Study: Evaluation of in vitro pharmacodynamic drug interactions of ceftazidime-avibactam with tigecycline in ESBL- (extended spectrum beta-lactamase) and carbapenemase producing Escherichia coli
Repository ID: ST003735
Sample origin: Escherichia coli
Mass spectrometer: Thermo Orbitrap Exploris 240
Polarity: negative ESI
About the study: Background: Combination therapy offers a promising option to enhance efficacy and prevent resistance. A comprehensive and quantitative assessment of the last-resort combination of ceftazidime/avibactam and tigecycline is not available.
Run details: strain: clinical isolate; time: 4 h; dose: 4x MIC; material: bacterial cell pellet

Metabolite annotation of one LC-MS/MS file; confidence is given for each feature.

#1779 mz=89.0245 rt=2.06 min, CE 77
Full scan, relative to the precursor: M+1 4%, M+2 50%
> 89.0245 : 100 C3H5O3- (precursor)
> 43.0190 : 42 C2H3O- loss of CH2O2
> 49.0261 : 21
> 64.0330 : 20
-> Ion formula C3H5O3-; adduct and structure open.

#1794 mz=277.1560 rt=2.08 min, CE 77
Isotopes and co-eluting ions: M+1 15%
> 129.1033 : 100 C6H13N2O-
> 277.1558 : 39 C15H21N2O3- (precursor)
> 91.0559 : 28 C7H7-
> 147.0457 : 27 C9H7O2-
> 164.0716 : 26 C9H10NO2-
> 233.1673 : 12 C14H21N2O- loss of CO2
> 159.1133 : 10 C7H15N2O2-
> 179.9910 : 9
> 165.1960 : 7
-> Ion formula C15H21N2O3-; adduct and structure open. Class: Carboxylic acids and derivatives.

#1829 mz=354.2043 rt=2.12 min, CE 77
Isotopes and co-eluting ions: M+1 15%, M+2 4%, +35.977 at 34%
> 130.0875 : 100 C6H12NO2-
> 223.1088 : 43 C11H15N2O3-
> 354.2061 : 36 C17H28N3O5- (precursor)
> 310.2155 : 16
> 180.1031 : 14 C10H14NO2-
> 197.1298 : 12 C10H17N2O2-
-> Ion formula C17H28N3O5-; adduct and structure open.

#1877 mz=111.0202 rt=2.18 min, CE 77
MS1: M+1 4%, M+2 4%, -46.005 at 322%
> 41.9986 : 100 CNO- loss of C3H3NO
> 111.0202 : 58 C4H3N2O2- (precursor)
> 81.0339 : 7
> 76.0381 : 7
> 53.9473 : 7
> 59.9208 : 6
-> Ion formula C4H3N2O2-; adduct and structure open.

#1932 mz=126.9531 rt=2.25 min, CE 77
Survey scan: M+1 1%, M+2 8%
> 79.9575 : 100
> 80.9653 : 63 HO3S- loss of CH2S
> 126.9532 : 58 CH3O3S2- (precursor)
> 63.9624 : 8
> 44.9982 : 3
> 59.0141 : 3
> 47.9677 : 3
> 46.9962 : 3
-> Ion CH3O3S2-, likely [M-H]- of CH4O3S2; structure open.
Structure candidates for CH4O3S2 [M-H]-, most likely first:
sulfanylmethanesulfonic acid, O=S(=O)(O)CS: 0.38
sulfosulfanylmethane, CSS(=O)(=O)O: 0.37
other: 0.25

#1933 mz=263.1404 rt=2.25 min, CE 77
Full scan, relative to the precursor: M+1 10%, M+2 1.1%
> 263.1408 : 100 C14H19N2O3- (precursor)
> 116.0721 : 64 C5H10NO2-
> 127.0880 : 44 C6H11N2O-
> 91.0554 : 44 C7H7-
> 115.0877 : 40 C5H11N2O-
> 183.1106 : 22
> 190.7908 : 20
> 50.0182 : 18
> 83.9167 : 18
-> Ion C14H19N2O3-, likely [M-H]- of C14H20N2O3; structure open. Class: Carboxylic acids and derivatives.
Structure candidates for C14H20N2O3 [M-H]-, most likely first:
Phenylalanylvaline, CC(C)C(NC(=O)C(N)Cc1ccccc1)C(=O)O: 0.13
other: 0.87

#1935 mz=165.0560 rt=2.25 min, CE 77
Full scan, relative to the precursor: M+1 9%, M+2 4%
> 147.0462 : 100 C9H7O2- loss of H2O
> 165.0558 : 65 C9H9O3- (precursor)
> 72.9938 : 63 C2HO3- loss of C7H8
> 93.0349 : 63 C6H5O- loss of C3H4O2
> 119.0511 : 62 C8H7O- loss of CH2O2
-> Ion formula C9H9O3-; adduct and structure open.

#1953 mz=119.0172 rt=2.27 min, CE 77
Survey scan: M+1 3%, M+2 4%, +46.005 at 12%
> 119.0172 : 100 C4H7O2S- (precursor)
> 76.9702 : 66 CHO2S- loss of C3H6
> 60.9753 : 16 CHOS- loss of C3H6O
> 101.0068 : 13 C4H5OS- loss of H2O
> 59.9673 : 6
> 72.9391 : 6
> 98.0204 : 5
-> Ion formula probably C4H7O2S-. Class: Sulfonyls.

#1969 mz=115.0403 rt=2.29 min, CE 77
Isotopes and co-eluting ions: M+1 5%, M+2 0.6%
> 115.0404 : 100 C5H7O3- (precursor)
> 71.0505 : 26 C4H7O- loss of CO2
> 71.0142 : 18 C3H3O2- loss of C2H4O
> 72.9331 : 13
> 59.0137 : 12 C2H3O2- loss of C3H4O
-> Ion C5H7O3-, likely [M-H]- of C5H8O3; structure open.
Structure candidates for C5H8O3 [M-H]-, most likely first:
5-oxopentanoate, O=CCCCC(=O)O: 0.30
dimethyloxirane-2-carboxylic acid, CC1(C)OC1C(=O)O: 0.09
Levulinic acid, CC(=O)CCC(=O)O: 0.04
2-Oxopentanoic acid, CCCC(=O)C(=O)O: 0.03
other: 0.54

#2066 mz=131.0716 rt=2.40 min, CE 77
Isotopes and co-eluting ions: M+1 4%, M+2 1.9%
> 85.0661 : 100 C5H9O- loss of CH2O2
> 131.0716 : 91 C6H11O3- (precursor)
> 65.0147 : 21
> 89.0150 : 14
> 69.0347 : 8 C4H5O- loss of C2H6O2
> 79.9460 : 7
-> Ion formula C6H11O3-; adduct and structure open.

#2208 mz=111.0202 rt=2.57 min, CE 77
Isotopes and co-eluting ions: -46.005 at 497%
> 41.9986 : 100 CNO- loss of C3H3NO
> 111.0202 : 79 C4H3N2O2- (precursor)
> 40.9043 : 10
> 74.0289 : 10
> 52.9297 : 10
-> Ion formula C4H3N2O2-; adduct and structure open.

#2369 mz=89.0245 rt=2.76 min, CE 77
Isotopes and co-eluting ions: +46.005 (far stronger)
> 89.0246 : 100 C3H5O3- (precursor)
> 43.0191 : 57 C2H3O- loss of CH2O2
> 53.9939 : 22
> 85.9044 : 20
-> Ion formula C3H5O3-; adduct and structure open.

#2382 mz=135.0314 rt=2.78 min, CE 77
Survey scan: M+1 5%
> 135.0316 : 100 C5H3N4O- (precursor)
> 92.0256 : 47 C4H2N3- loss of HNCO
> 65.0146 : 11 C3HN2- loss of C2H2N2O
> 66.0099 : 5
-> Ion formula C5H3N4O-; adduct and structure open. Class: Imidazopyrimidines.

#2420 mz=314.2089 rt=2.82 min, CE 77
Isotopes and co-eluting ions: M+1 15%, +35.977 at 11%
> 116.0719 : 100 C5H10NO2-
> 171.1507 : 47 C9H19N2O-
> 314.2091 : 46 C15H28N3O4- (precursor)
> 270.2195 : 30 C14H28N3O2- loss of CO2
> 197.1301 : 21 C10H17N2O2-
> 61.9887 : 15
> 115.0881 : 13 C5H11N2O-
> 229.1569 : 9 C11H21N2O3- loss of C4H7NO
> 169.1362 : 7
> 167.1198 : 6 C9H15N2O-
> 227.1647 : 6
> 227.1152 : 5
> 129.0572 : 5
> 149.0768 : 5
-> Ion formula C15H28N3O4-; adduct and structure open. Class: Polypeptides.

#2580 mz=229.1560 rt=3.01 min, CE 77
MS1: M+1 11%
> 229.1561 : 100 C11H21N2O3- (precursor)
> 185.1663 : 54 C10H21N2O- loss of CO2
> 116.0719 : 25 C5H10NO2-
> 130.0877 : 18 C6H12NO2- loss of C5H9NO
> 82.0664 : 3 C5H8N-
> 115.0875 : 3 C5H11N2O-
> 129.1039 : 2
> 68.0507 : 2
> 185.1444 : 1
> 114.0925 : 1
-> Ion formula C11H21N2O3-; adduct and structure open. Class: Carboxylic acids and derivatives.

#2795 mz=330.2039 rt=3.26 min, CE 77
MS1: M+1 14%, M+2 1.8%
> 130.0877 : 100 C6H12NO2-
> 330.2039 : 46 C15H28N3O5- (precursor)
> 199.1821 : 39 C11H23N2O-
> 256.2034 : 35 C13H26N3O2- loss of C2H2O3
> 286.1794 : 31
> 116.0723 : 27 C5H10NO2-
> 129.1037 : 17 C6H13N2O-
> 242.1901 : 15
> 300.1912 : 13
> 143.1211 : 13
-> Ion C15H28N3O5-, likely [M-H]- of C15H29N3O5; structure open. Class: Carboxylic acids and derivatives.
Structure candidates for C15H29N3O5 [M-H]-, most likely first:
Ser-Ile-Leu, CCC(C)C(NC(=O)C(N)CO)C(=O)NC(CC(C)C)C(=O)O: 0.06
Ser-Leu-Leu, CC(C)CC(NC(=O)C(CC(C)C)NC(=O)C(N)CO)C(=O)O: 0.05
Ser-Ile-Ile, CCC(C)C(NC(=O)C(NC(=O)C(N)CO)C(C)CC)C(=O)O: 0.03
other: 0.86

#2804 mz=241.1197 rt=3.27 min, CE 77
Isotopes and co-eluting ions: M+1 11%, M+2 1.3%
> 197.1300 : 100 C10H17N2O2- loss of CO2
> 241.1197 : 57 C11H17N2O4- (precursor)
> 82.0300 : 22 C4H4NO-
> 141.1041 : 17 C7H13N2O-
> 130.0879 : 7 C6H12NO2-
> 112.0408 : 6 C5H6NO2-
> 169.0988 : 4 C8H13N2O2- loss of C3H4O2
> 168.0932 : 4
-> Ion C11H17N2O4-, likely [M-H]- of C11H18N2O4; structure open. Class: Carboxylic acids and derivatives.
Structure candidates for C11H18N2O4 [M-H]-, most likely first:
Pyroglutamylleucine, CC(C)CC(NC(=O)C1CCC(=O)N1)C(=O)O: 0.41
PyroglutamylIsoleucine, CCC(C)C(NC(=O)C1CCC(=O)N1)C(=O)O: 0.28
2-[(5-oxopyrrolidine-2-carbonyl)amino]hexanoic acid, CCCCC(NC(=O)C1CCC(=O)N1)C(=O)O: 0.05
other: 0.26

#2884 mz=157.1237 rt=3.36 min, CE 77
> 59.0140 : 100 C2H3O2- loss of C7H14
> 157.1237 : 65 C9H17O2- (precursor)
> 130.0411 : 23
> 65.0146 : 15
> 73.0216 : 14
> 147.0760 : 14
> 119.1181 : 13
> 46.0062 : 13
-> Ion C9H17O2-, likely [M-H]- of C9H18O2; structure open.
Structure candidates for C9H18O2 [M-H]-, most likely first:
3,5,5-trimethyl-hexanoic acid, CC(CC(=O)O)CC(C)(C)C: 0.10
other: 0.90

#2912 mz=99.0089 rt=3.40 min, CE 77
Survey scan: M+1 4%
> 99.0090 : 100 C4H3O3- (precursor)
> 55.0188 : 88 C3H3O- loss of CO2
> 45.9259 : 16
> 88.9417 : 12
> 79.1080 : 12
> 41.0397 : 11
> 79.0114 : 11
-> Ion C4H3O3-, likely [M-H]- of C4H4O3; structure open.
Structure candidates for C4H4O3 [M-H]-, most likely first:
Succinic anhydride, O=C1CCC(=O)O1: 0.35
other: 0.65

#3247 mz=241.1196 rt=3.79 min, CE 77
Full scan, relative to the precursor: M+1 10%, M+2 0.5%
> 197.1298 : 100 C10H17N2O2- loss of CO2
> 241.1196 : 44 C11H17N2O4- (precursor)
> 82.0299 : 27 C4H4NO-
> 141.1036 : 22 C7H13N2O-
> 130.0876 : 10 C6H12NO2-
> 112.0406 : 9 C5H6NO2-
> 127.0514 : 5 C5H7N2O2-
> 70.0299 : 4 C3H4NO-
> 169.0988 : 4
> 126.0925 : 3
> 169.1348 : 3
> 58.0298 : 2
> 82.0662 : 2
> 109.0408 : 2
> 110.0251 : 2
-> Ion C11H17N2O4-, likely [M-H]- of C11H18N2O4; structure open. Class: Carboxylic acids and derivatives.
Structure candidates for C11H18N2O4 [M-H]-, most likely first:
Pyroglutamylleucine, CC(C)CC(NC(=O)C1CCC(=O)N1)C(=O)O: 0.41
PyroglutamylIsoleucine, CCC(C)C(NC(=O)C1CCC(=O)N1)C(=O)O: 0.28
2-[(5-oxopyrrolidine-2-carbonyl)amino]hexanoic acid, CCCCC(NC(=O)C1CCC(=O)N1)C(=O)O: 0.05
other: 0.26

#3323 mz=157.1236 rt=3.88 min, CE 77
> 59.0140 : 100 C2H3O2- loss of C7H14
> 157.1235 : 77 C9H17O2- (precursor)
> 130.0414 : 56
> 65.0146 : 13
-> Ion C9H17O2-, likely [M-H]- of C9H18O2; structure open.
Structure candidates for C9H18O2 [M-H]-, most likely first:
3,5,5-trimethyl-hexanoic acid, CC(CC(=O)O)CC(C)(C)C: 0.10
other: 0.90

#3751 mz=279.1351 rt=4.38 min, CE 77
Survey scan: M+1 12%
> 116.0718 : 100 C5H10NO2-
> 279.1356 : 85 C14H19N2O4- (precursor)
> 107.0503 : 53 C7H7O-
> 94.9893 : 28
> 130.8286 : 25
> 264.0922 : 23
-> Ion formula C14H19N2O4-; adduct and structure open. Another ion of the same compound would help confirm this.

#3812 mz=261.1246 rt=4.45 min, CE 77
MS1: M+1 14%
> 113.0723 : 100 C5H9N2O-
> 261.1246 : 64 C14H17N2O3- (precursor)
> 91.0554 : 35 C7H7-
> 147.0454 : 29 C9H7O2-
> 164.0726 : 9 C9H10NO2- loss of C5H7NO
> 217.1354 : 6 C13H17N2O- loss of CO2
> 69.9534 : 3
> 111.0561 : 3
-> Ion formula C14H17N2O3-; adduct and structure open. Class: Carboxylic acids and derivatives.

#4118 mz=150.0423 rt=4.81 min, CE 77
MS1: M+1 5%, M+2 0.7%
> 133.0158 : 100
> 150.0425 : 57 C5H4N5O- (precursor)
> 66.0099 : 23
> 108.0206 : 21 C4H2N3O- loss of CH2N2
> 107.0365 : 8 C4H3N4- loss of HNCO
> 126.0312 : 4
> 41.0145 : 4
> 65.9987 : 3
-> [M-H]- of guanine (C5H5N5O); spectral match. Nc1nc(=O)c2[nH]cnc2[nH]1. (Imidazopyrimidines)

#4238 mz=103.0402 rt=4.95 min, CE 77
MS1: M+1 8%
> 103.0401 : 100 C4H7O3- (precursor)
> 57.0347 : 92 C3H5O- loss of CH2O2
> 59.0141 : 19 C2H3O2- loss of C2H4O
> 46.9915 : 15
-> Ion formula C4H7O3-; adduct and structure open.
